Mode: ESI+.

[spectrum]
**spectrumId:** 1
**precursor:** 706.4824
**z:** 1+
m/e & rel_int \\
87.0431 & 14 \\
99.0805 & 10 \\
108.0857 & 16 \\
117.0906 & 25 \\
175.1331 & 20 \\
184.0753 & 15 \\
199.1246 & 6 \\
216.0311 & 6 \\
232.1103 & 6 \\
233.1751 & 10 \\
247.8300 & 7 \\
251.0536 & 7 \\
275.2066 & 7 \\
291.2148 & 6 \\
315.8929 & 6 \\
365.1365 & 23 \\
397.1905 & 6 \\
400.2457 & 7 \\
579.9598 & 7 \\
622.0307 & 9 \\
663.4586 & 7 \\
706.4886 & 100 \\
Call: ether phosphatidylcholine; PC O-32:7; C40H68NO7P; [M+H]+. tR 9.2 min.
Peak formulas, by exact mass: 87.0431 = C4H7O2+ | 99.0805 = C6H11O+ | 117.0906 = C6H13O2+ | 175.1331 = C9H19O3+ | 184.0753 = C12H10NO+ | 216.0311 = C11H6NO4+ | 232.1103 = C10H19NO3P+ | 233.1751 = C12H25O4+ | 400.2457 = C17H39NO7P+ | 663.4586 = C38H66NO6P+• | 706.4886 = C40H69NO7P+ precursor

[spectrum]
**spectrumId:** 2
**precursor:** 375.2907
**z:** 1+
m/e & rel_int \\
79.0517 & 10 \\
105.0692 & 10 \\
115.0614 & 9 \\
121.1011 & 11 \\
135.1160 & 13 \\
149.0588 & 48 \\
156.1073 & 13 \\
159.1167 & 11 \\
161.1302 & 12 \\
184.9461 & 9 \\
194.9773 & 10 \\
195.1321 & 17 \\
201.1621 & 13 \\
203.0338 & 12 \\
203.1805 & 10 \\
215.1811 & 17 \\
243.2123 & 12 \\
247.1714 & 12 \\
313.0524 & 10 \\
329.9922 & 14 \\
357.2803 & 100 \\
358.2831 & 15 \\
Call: Ion formula C24H39O3+; adduct and structure open. Class: Steroids and steroid derivatives. Estimated probability 1.00. tR 4.6 min.
Peak formulas, by exact mass: 105.0692 = C8H9+ | 121.1011 = C9H13+ | 135.1160 = C10H15+ | 149.0588 = C9H9O2+ | 159.1167 = C12H15+ | 203.1805 = C15H23+ | 215.1811 = C16H23+ | 243.2123 = C18H27+ | 247.1714 = C16H23O2+ | 357.2803 = C24H37O2+

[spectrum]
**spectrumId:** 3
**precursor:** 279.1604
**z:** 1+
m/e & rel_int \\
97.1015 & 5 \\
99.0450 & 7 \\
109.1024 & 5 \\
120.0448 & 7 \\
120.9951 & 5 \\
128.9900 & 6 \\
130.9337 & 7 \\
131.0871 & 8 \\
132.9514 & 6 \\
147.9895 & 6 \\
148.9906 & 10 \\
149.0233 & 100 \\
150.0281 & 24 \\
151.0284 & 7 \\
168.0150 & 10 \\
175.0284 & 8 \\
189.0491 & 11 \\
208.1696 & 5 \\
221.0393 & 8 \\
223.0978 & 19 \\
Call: Ion C16H23O4+, likely [M+H]+ of C16H22O4; structure open. Class: Benzene and substituted derivatives. Estimated probability 0.92. tR 5.7 min.
Peak formulas, by exact mass: 97.1015 = C7H13+ | 99.0450 = C5H7O2+ | 109.1024 = C8H13+ | 149.0233 = C8H5O3+ | 223.0978 = C12H15O4+

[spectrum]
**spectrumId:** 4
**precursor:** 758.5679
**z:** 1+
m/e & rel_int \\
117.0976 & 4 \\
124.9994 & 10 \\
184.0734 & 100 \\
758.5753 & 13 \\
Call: Lipid: PC 34:2 (C42H80NO8P, [M+H]+). tR 8.5 min.
Peak formulas, by exact mass: 124.9994 = C2H6O4P+ | 184.0734 = C5H15NO4P+ | 758.5753 = C42H81NO8P+ precursor

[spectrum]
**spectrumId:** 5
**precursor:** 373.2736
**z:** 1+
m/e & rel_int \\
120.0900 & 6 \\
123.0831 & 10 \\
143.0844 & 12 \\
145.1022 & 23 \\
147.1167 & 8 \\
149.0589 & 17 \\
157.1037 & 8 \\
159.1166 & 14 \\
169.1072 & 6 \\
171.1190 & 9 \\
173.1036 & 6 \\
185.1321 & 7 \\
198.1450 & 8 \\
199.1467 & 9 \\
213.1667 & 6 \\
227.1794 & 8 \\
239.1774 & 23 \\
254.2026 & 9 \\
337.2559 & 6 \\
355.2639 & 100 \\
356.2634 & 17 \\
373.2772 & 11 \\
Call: [M+H-2H2O]+ of C24H40O5: cholic acid, CC(CCC(=O)O)C1CCC2C3C(O)CC4CC(O)CCC4(C)C3CC(O)C12C, or an isomer much like it. Class: Steroids and steroid derivatives. Estimated probability 0.93. tR 4.0 min.
Chance of each structure for C24H40O5 [M+H-2H2O]+: cholic acid, CC(CCC(=O)O)C1CCC2C3C(O)CC4CC(O)CCC4(C)C3CC(O)C12C, p=27% | CC(CCC(=O)O)C1CCC2C3C(O)CC4CC(O)CCC4(C)C3C(O)CC12C, p=5% | avicholic acid, CC(CCC(=O)O)C1C(O)CC2C3C(O)CC4CC(O)CCC4(C)C3CCC21C, p=4% | CC(CCC(=O)O)C1CC2C3C(O)CC4CC(O)CCC4(C)C3CC(O)C2(C)C1, p=4% | 6a,12a-Dihydroxylithocholic acid, CC(CCC(=O)O)C1CCC2C3CC(O)C4CC(O)CCC4(C)C3CC(O)C12C, p=3% | none of these, p=57%
Peak formulas, by exact mass: 145.1022 = C11H13+ | 147.1167 = C11H15+ | 149.0589 = C9H9O2+ | 159.1166 = C12H15+ | 185.1321 = C14H17+ | 227.1794 = C17H23+ | 355.2639 = C24H35O2+ | 373.2772 = C24H37O3+ precursor

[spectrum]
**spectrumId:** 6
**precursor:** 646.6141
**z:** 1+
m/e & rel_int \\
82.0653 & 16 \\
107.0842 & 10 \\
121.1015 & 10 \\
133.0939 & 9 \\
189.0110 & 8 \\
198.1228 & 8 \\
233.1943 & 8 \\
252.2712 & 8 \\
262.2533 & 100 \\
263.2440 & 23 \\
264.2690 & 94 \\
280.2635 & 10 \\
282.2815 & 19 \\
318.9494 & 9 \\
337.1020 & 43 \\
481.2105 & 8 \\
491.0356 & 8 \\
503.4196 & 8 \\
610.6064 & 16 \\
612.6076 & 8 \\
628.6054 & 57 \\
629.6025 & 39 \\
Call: Cer 42:3;O2, C42H79NO3, [M+H]+; ceramide by its class-specific fragments. tR 9.3 min.
Peak formulas, by exact mass: 82.0653 = C5H8N+ | 121.1015 = C9H13+ | 262.2533 = C18H32N+ | 264.2690 = C18H34N+ | 280.2635 = C18H34NO+ | 282.2815 = C18H36NO+ | 628.6054 = C42H78NO2+

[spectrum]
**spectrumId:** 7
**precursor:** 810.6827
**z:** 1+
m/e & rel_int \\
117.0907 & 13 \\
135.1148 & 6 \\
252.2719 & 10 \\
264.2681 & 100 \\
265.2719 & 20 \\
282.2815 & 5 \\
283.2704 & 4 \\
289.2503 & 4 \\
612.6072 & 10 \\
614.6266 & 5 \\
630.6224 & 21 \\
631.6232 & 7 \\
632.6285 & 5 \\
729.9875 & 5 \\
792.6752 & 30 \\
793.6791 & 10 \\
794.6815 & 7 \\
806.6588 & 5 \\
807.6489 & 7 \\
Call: Head-group and chain ions give hexosylceramide: HexCer 18:1;O2/24:1, C48H91NO8, [M+H]+. tR 9.6 min.
Peak formulas, by exact mass: 117.0907 = C6H13O2+ | 264.2681 = C18H34N+ | 282.2815 = C18H36NO+ | 612.6072 = C42H78NO+ | 614.6266 = C42H80NO+ | 630.6224 = C42H80NO2+ | 792.6752 = C48H90NO7+

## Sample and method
Mass spectrometer: maXis
Study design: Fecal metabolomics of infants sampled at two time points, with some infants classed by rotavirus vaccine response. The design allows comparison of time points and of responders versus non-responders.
This injection: run type: blank
Study: CMI - UVA Fecal Metabolomics 10.11.2018
Tags: CMI, GNPS, Fecal, Metabolomics
Repository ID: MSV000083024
